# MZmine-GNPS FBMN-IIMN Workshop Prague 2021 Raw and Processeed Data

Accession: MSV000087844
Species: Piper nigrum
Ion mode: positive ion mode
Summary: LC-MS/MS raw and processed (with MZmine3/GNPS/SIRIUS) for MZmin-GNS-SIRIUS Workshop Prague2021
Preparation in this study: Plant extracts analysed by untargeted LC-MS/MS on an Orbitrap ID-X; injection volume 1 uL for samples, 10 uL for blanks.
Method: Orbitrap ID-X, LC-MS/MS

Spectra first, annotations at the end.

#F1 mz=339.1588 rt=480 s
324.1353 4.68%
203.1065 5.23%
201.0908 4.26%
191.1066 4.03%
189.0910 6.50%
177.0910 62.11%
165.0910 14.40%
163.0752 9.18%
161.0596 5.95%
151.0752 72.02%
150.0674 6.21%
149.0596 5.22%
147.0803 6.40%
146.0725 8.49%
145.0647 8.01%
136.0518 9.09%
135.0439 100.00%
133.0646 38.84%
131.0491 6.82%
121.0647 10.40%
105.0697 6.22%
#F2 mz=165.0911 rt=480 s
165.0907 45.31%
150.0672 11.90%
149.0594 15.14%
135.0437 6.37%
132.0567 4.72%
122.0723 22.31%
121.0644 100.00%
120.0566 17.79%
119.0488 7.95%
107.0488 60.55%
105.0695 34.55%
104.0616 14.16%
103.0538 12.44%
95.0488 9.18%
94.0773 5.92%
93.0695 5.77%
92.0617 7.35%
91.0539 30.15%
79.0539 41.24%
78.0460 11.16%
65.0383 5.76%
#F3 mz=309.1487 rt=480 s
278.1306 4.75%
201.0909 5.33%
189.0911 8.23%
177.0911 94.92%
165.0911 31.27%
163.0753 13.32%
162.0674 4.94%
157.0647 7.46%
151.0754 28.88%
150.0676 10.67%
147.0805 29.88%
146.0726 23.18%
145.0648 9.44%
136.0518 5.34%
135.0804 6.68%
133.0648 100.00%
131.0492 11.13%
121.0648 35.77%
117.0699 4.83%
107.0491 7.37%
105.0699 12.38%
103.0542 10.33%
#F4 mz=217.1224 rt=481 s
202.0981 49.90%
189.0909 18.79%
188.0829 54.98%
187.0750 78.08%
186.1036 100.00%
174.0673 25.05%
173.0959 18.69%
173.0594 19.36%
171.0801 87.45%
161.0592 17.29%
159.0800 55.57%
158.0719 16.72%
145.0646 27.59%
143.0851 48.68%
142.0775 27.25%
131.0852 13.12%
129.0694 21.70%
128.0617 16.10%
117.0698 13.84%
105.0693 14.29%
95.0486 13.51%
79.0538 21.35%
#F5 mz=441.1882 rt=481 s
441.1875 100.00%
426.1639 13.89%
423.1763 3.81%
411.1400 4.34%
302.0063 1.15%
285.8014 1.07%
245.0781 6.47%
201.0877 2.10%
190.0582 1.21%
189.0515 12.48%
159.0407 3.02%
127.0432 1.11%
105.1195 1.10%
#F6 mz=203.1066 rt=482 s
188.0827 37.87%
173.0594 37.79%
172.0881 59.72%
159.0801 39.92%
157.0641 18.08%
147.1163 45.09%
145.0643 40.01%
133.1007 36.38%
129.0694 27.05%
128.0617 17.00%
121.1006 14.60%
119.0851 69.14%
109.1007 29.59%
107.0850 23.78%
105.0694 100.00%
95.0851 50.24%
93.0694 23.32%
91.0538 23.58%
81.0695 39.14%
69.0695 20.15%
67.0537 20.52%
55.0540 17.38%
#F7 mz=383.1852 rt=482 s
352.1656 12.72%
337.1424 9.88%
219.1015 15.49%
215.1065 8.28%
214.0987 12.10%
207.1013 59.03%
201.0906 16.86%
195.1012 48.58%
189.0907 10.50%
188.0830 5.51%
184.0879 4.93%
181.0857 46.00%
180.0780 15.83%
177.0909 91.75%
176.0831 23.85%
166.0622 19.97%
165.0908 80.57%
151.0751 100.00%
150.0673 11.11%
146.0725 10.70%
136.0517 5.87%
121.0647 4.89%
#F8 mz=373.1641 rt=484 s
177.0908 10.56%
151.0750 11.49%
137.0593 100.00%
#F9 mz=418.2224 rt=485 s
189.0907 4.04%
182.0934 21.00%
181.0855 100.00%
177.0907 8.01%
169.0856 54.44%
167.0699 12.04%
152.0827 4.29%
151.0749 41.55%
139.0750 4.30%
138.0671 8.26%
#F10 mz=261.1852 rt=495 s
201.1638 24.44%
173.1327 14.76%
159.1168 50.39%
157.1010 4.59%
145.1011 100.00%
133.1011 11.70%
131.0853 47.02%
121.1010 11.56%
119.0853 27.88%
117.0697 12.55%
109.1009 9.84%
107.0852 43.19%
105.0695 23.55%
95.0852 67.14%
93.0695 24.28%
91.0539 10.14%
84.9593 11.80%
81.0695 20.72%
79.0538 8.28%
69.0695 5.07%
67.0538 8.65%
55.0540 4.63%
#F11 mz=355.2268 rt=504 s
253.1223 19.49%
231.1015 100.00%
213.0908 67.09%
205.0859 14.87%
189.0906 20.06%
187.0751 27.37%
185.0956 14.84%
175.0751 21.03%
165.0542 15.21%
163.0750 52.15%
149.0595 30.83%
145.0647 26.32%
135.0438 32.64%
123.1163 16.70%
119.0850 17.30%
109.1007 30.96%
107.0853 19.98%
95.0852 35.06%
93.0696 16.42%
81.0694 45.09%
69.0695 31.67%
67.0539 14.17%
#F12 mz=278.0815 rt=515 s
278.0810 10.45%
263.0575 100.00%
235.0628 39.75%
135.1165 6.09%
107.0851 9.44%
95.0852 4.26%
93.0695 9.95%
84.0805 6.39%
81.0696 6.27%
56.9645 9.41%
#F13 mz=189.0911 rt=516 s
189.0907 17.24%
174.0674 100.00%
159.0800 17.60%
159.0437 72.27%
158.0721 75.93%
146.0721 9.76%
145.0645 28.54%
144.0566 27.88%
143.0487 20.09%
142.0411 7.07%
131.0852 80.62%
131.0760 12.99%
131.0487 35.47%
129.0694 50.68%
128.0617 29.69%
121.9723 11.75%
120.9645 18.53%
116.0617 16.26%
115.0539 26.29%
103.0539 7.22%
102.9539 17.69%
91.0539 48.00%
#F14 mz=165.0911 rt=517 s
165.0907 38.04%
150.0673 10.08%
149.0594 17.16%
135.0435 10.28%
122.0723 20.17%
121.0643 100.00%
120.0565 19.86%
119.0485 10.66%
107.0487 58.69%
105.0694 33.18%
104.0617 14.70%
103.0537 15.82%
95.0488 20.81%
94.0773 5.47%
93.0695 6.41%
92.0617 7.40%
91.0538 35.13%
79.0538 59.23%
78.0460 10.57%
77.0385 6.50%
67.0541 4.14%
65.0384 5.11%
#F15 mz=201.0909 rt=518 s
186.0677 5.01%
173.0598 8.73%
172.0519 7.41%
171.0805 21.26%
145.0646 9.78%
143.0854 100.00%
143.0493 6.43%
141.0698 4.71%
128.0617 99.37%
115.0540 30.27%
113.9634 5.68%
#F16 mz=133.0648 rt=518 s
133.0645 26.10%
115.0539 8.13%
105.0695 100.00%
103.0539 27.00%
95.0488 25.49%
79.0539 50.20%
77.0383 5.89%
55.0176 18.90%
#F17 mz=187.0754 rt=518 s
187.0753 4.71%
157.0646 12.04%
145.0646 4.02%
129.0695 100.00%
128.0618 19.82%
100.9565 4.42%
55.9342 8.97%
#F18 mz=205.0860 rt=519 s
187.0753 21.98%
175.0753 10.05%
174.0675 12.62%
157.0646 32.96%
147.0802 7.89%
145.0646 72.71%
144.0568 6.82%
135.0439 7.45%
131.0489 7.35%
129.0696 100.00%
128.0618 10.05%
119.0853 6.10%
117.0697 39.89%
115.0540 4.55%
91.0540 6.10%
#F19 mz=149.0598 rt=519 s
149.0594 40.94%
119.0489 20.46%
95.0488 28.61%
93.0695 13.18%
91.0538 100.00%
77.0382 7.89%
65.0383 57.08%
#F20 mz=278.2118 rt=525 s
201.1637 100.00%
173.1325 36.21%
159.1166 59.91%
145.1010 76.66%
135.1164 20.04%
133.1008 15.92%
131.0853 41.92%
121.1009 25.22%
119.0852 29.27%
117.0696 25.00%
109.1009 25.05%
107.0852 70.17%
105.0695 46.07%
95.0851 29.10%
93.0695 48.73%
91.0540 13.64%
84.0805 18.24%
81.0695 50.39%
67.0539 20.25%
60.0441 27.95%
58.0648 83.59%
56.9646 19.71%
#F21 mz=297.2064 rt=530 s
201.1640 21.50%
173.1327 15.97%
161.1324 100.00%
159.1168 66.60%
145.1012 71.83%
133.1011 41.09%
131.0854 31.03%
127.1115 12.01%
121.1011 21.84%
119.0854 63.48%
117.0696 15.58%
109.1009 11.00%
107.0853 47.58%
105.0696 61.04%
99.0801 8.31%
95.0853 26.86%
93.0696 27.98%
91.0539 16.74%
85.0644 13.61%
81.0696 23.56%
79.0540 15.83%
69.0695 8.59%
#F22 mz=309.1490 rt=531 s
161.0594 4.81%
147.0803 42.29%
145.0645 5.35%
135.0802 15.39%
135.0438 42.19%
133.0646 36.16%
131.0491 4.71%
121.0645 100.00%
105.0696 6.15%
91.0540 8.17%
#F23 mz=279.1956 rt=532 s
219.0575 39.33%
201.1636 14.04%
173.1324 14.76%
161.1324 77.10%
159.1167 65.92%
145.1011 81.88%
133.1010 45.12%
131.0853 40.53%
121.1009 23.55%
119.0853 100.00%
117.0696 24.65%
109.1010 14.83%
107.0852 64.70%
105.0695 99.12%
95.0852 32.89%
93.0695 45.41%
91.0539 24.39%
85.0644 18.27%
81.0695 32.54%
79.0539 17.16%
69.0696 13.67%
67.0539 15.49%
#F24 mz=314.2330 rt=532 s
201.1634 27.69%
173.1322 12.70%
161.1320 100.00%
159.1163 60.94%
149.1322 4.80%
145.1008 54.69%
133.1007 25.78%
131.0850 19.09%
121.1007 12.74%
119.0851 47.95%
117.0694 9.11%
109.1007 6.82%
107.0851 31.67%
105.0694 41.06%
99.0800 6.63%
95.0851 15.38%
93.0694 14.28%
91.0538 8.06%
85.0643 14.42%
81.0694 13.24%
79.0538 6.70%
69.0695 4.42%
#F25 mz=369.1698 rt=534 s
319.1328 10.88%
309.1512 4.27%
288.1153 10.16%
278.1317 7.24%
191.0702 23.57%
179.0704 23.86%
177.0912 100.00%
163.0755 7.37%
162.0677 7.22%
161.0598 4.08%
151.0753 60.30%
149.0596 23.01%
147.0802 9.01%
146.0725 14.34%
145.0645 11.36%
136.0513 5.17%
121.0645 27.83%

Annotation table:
F1 (339.1588): Composition C21H23O4+; not identified further. (p = 0.99).
Annotated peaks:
203.1065: C13H15O2+
201.0908: C13H13O2+
191.1066: C12H15O2+
189.0910: C12H13O2+
177.0910: C11H13O2+
165.0910: C10H13O2+
163.0752: C10H11O2+
161.0596: C10H9O2+
151.0752: C9H11O2+
149.0596: C9H9O2+
147.0803: C10H11O+
145.0647: C10H9O+
135.0439: C8H7O2+
133.0646: C9H9O+
131.0491: C9H7O+
121.0647: C8H9O+
105.0697: C8H9+
F2 (165.0911): Composition C10H13O2+; not identified further. (p = 1.00) Possibly an in-source product of F3.
Annotated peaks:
165.0907: C10H13O2+ (precursor)
150.0672: C9H10O2+•
149.0594: C9H9O2+
135.0437: C8H7O2+
122.0723: C8H10O+•
121.0644: C8H9O+
120.0566: C8H8O+•
119.0488: C8H7O+
107.0488: C7H7O+
105.0695: C8H9+
104.0616: C8H8+•
103.0538: C8H7+
95.0488: C6H7O+
93.0695: C7H9+
91.0539: C7H7+
79.0539: C6H7+
78.0460: C6H6+•
65.0383: C5H5+
F3 (309.1487): Composition C20H21O3+; not identified further.
Annotated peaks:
201.0909: C13H13O2+
189.0911: C12H13O2+
177.0911: C11H13O2+
165.0911: C10H13O2+
163.0753: C10H11O2+
157.0647: C11H9O+
151.0754: C9H11O2+
150.0676: C9H10O2+•
147.0805: C10H11O+
146.0726: C10H10O+•
145.0648: C10H9O+
135.0804: C9H11O+
133.0648: C9H9O+
131.0492: C9H7O+
121.0648: C8H9O+
117.0699: C9H9+
107.0491: C7H7O+
105.0699: C8H9+
103.0542: C8H7+
F4 (217.1224): Composition C14H17O2+; not identified further.
Annotated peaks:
202.0981: C13H14O2+•
189.0909: C12H13O2+
188.0829: C12H12O2+•
187.0750: C12H11O2+
186.1036: C13H14O+•
174.0673: C11H10O2+•
173.0959: C12H13O+
173.0594: C11H9O2+
171.0801: C12H11O+
161.0592: C10H9O2+
159.0800: C11H11O+
158.0719: C11H10O+•
145.0646: C10H9O+
143.0851: C11H11+
142.0775: C11H10+•
131.0852: C10H11+
129.0694: C10H9+
128.0617: C10H8+•
117.0698: C9H9+
105.0693: C8H9+
95.0486: C6H7O+
79.0538: C6H7+
F5 (441.1882): C23H30NaO7+; most likely C23H30O7 as [M+Na]+. No structure assigned.
Annotated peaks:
441.1875: C23H30NaO7+ (precursor)
426.1639: C22H27NaO7+•
423.1763: C23H28NaO6+
411.1400: C21H24NaO7+
245.0781: C12H14NaO4+
201.0877: C11H14NaO2+
189.0515: C9H10NaO3+
159.0407: C8H8NaO2+
F6 (203.1066): Composition C13H15O2+; not identified further.
Annotated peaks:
188.0827: C12H12O2+•
173.0594: C11H9O2+
172.0881: C12H12O+•
159.0801: C11H11O+
157.0641: C11H9O+
147.1163: C11H15+
145.0643: C10H9O+
133.1007: C10H13+
129.0694: C10H9+
128.0617: C10H8+•
121.1006: C9H13+
119.0851: C9H11+
107.0850: C8H11+
105.0694: C8H9+
95.0851: C7H11+
93.0694: C7H9+
91.0538: C7H7+
81.0695: C6H9+
69.0695: C5H9+
67.0537: C5H7+
55.0540: C4H7+
F7 (383.1852): Composition C23H27O5+; not identified further.
Annotated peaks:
352.1656: C22H24O4+•
337.1424: C21H21O4+
219.1015: C13H15O3+
215.1065: C14H15O2+
214.0987: C14H14O2+•
207.1013: C12H15O3+
201.0906: C13H13O2+
195.1012: C11H15O3+
189.0907: C12H13O2+
181.0857: C10H13O3+
180.0780: C10H12O3+•
177.0909: C11H13O2+
176.0831: C11H12O2+•
166.0622: C9H10O3+•
165.0908: C10H13O2+
151.0751: C9H11O2+
150.0673: C9H10O2+•
146.0725: C10H10O+•
121.0647: C8H9O+
F8 (373.1641): arctigenin, C21H24O6, [M+H]+, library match (level 2). SMILES COc1cc(CC2C(=O)OCC2Cc2ccc(OC)c(OC)c2)ccc1O.
Annotated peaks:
177.0908: C11H13O2+
151.0750: C9H11O2+
137.0593: C8H9O2+
F9 (418.2224): Composition C23H32NO6+; not identified further. (p = 0.95).
Annotated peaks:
189.0907: C12H13O2+
182.0934: C10H14O3+•
181.0855: C10H13O3+
177.0907: C11H13O2+
169.0856: C9H13O3+
167.0699: C9H11O3+
151.0749: C9H11O2+
139.0750: C8H11O2+
F10 (261.1852): Composition C17H25O2+; not identified further. Likely class: Prenol lipids. (p = 1.00).
Annotated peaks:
201.1638: C15H21+
173.1327: C13H17+
159.1168: C12H15+
157.1010: C12H13+
145.1011: C11H13+
133.1011: C10H13+
131.0853: C10H11+
121.1010: C9H13+
119.0853: C9H11+
117.0697: C9H9+
109.1009: C8H13+
107.0852: C8H11+
105.0695: C8H9+
95.0852: C7H11+
93.0695: C7H9+
91.0539: C7H7+
81.0695: C6H9+
79.0538: C6H7+
69.0695: C5H9+
67.0538: C5H7+
55.0540: C4H7+
F11 (355.2268): Composition C23H31O3+; not identified further. (p = 0.98).
Annotated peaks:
253.1223: C17H17O2+
231.1015: C14H15O3+
213.0908: C14H13O2+
205.0859: C12H13O3+
189.0906: C12H13O2+
187.0751: C12H11O2+
185.0956: C13H13O+
175.0751: C11H11O2+
165.0542: C9H9O3+
163.0750: C10H11O2+
149.0595: C9H9O2+
145.0647: C10H9O+
135.0438: C8H7O2+
123.1163: C9H15+
119.0850: C9H11+
109.1007: C8H13+
107.0853: C8H11+
95.0852: C7H11+
93.0696: C7H9+
81.0694: C6H9+
69.0695: C5H9+
67.0539: C5H7+
F12 (278.0815): C17H12NO3+; most likely C17H11NO3 as [M+H]+. No structure assigned. (p = 0.97).
Annotated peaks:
278.0810: C17H12NO3+ (precursor)
263.0575: C16H9NO3+•
235.0628: C15H9NO2+•
F13 (189.0911): Composition C12H13O2+; not identified further. (p = 1.00).
Annotated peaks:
189.0907: C12H13O2+ (precursor)
174.0674: C11H10O2+•
159.0800: C11H11O+
159.0437: C10H7O2+
158.0721: C11H10O+•
145.0645: C10H9O+
144.0566: C10H8O+•
143.0487: C10H7O+
131.0852: C10H11+
131.0487: C9H7O+
129.0694: C10H9+
128.0617: C10H8+•
116.0617: C9H8+•
115.0539: C9H7+
103.0539: C8H7+
91.0539: C7H7+
F14 (165.0911): Composition C10H13O2+; not identified further. (p = 1.00).
Annotated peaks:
165.0907: C10H13O2+ (precursor)
150.0673: C9H10O2+•
149.0594: C9H9O2+
135.0435: C8H7O2+
122.0723: C8H10O+•
121.0643: C8H9O+
120.0565: C8H8O+•
119.0485: C8H7O+
107.0487: C7H7O+
105.0694: C8H9+
104.0617: C8H8+•
103.0537: C8H7+
95.0488: C6H7O+
93.0695: C7H9+
91.0538: C7H7+
79.0538: C6H7+
78.0460: C6H6+•
77.0385: C6H5+
67.0541: C5H7+
65.0384: C5H5+
F15 (201.0909): Composition C13H13O2+; not identified further. (p = 0.99).
Annotated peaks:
173.0598: C11H9O2+
171.0805: C12H11O+
145.0646: C10H9O+
143.0854: C11H11+
143.0493: C10H7O+
141.0698: C11H9+
128.0617: C10H8+•
115.0540: C9H7+
F16 (133.0648): Composition C9H9O+; not identified further.
Annotated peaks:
133.0645: C9H9O+ (precursor)
115.0539: C9H7+
105.0695: C8H9+
103.0539: C8H7+
95.0488: C6H7O+
79.0539: C6H7+
77.0383: C6H5+
55.0176: C3H3O+
F17 (187.0754): Composition C12H11O2+; not identified further. (p = 0.98).
Annotated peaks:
187.0753: C12H11O2+ (precursor)
157.0646: C11H9O+
145.0646: C10H9O+
129.0695: C10H9+
128.0618: C10H8+•
F18 (205.0860): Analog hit: 1-[3-hydroxy-2-(2-hydroxypropan-2-yl)-2,3-dihydro-1-benzofuran-5-yl]ethanone | CC(=O)c1ccc2c(c1)C(O)C(C(C)(C)O)O2 | [M+H-H2O]+ | delta -14.0157 | -CH2. That gives C12H13O3+. The scaffold is a hypothesis.
Annotated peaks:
187.0753: C12H11O2+
175.0753: C11H11O2+
174.0675: C11H10O2+•
157.0646: C11H9O+
145.0646: C10H9O+
135.0439: C8H7O2+
129.0696: C10H9+
119.0853: C9H11+
117.0697: C9H9+
115.0540: C9H7+
91.0540: C7H7+
F19 (149.0598): Composition C9H9O2+; not identified further. (p = 1.00) May be an in-source fragment of F14.
Annotated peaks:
149.0594: C9H9O2+ (precursor)
119.0489: C8H7O+
95.0488: C6H7O+
93.0695: C7H9+
91.0538: C7H7+
77.0382: C6H5+
65.0383: C5H5+
F20 (278.2118): Composition C17H28NO2+; not identified further. (p = 0.99).
Annotated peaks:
201.1637: C15H21+
173.1325: C13H17+
159.1166: C12H15+
145.1010: C11H13+
135.1164: C10H15+
133.1008: C10H13+
131.0853: C10H11+
121.1009: C9H13+
119.0852: C9H11+
117.0696: C9H9+
109.1009: C8H13+
107.0852: C8H11+
105.0695: C8H9+
95.0851: C7H11+
93.0695: C7H9+
91.0540: C7H7+
84.0805: C5H10N+
81.0695: C6H9+
67.0539: C5H7+
60.0441: C2H6NO+
58.0648: C3H8N+
F21 (297.2064): Best ion formula, uncertain: C17H29O4+.
Annotated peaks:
201.1640: C15H21+
161.1324: C12H17+
159.1168: C12H15+
145.1012: C11H13+
133.1011: C10H13+
131.0854: C10H11+
127.1115: C8H15O+
121.1011: C9H13+
119.0854: C9H11+
117.0696: C9H9+
109.1009: C8H13+
107.0853: C8H11+
105.0696: C8H9+
99.0801: C6H11O+
95.0853: C7H11+
93.0696: C7H9+
91.0539: C7H7+
85.0644: C5H9O+
81.0696: C6H9+
79.0540: C6H7+
69.0695: C5H9+
F22 (309.1490): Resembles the [M+H]+ spectrum of a known compound (CCC1CC(=Cc2ccc(OC)cc2)C(=O)C(=Cc2ccc(OC)cc2)C1, m/z 363.1955); the precursor differs by -C4H6. That gives C20H20O3 ([M+H]+). Treat the relationship as a lead only.
Annotated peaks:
147.0803: C10H11O+
145.0645: C10H9O+
135.0802: C9H11O+
135.0438: C8H7O2+
133.0646: C9H9O+
131.0491: C9H7O+
121.0645: C8H9O+
105.0696: C8H9+
91.0540: C7H7+
F23 (279.1956): Composition C17H27O3+; not identified further. (p = 1.00).
Annotated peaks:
201.1636: C15H21+
173.1324: C13H17+
161.1324: C12H17+
159.1167: C12H15+
145.1011: C11H13+
133.1010: C10H13+
131.0853: C10H11+
121.1009: C9H13+
119.0853: C9H11+
117.0696: C9H9+
109.1010: C8H13+
107.0852: C8H11+
105.0695: C8H9+
95.0852: C7H11+
93.0695: C7H9+
91.0539: C7H7+
85.0644: C5H9O+
81.0695: C6H9+
79.0539: C6H7+
69.0696: C5H9+
67.0539: C5H7+
F24 (314.2330): Composition C17H32NO4+; not identified further. (p = 0.99).
Annotated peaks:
201.1634: C15H21+
161.1320: C12H17+
159.1163: C12H15+
149.1322: C11H17+
145.1008: C11H13+
133.1007: C10H13+
131.0850: C10H11+
121.1007: C9H13+
119.0851: C9H11+
117.0694: C9H9+
109.1007: C8H13+
107.0851: C8H11+
105.0694: C8H9+
99.0800: C6H11O+
95.0851: C7H11+
93.0694: C7H9+
91.0538: C7H7+
85.0643: C5H9O+
81.0694: C6H9+
79.0538: C6H7+
69.0695: C5H9+
F25 (369.1698): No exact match. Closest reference: arctigenin, COc1cc(CC2C(=O)OCC2Cc2ccc(OC)c(OC)c2)ccc1O ([M+H-H2O]+ 355.1540), shifted by +14.0157 (+CH2). Ion formula C22H25O5+. Probably one more CH2 (methylated form or homolog); the site is not known. The scaffold is a hypothesis.
Annotated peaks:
319.1328: C21H19O3+
191.0702: C11H11O3+
179.0704: C10H11O3+
177.0912: C11H13O2+
163.0755: C10H11O2+
161.0598: C10H9O2+
151.0753: C9H11O2+
149.0596: C9H9O2+
147.0802: C10H11O+
146.0725: C10H10O+•
145.0645: C10H9O+
121.0645: C8H9O+
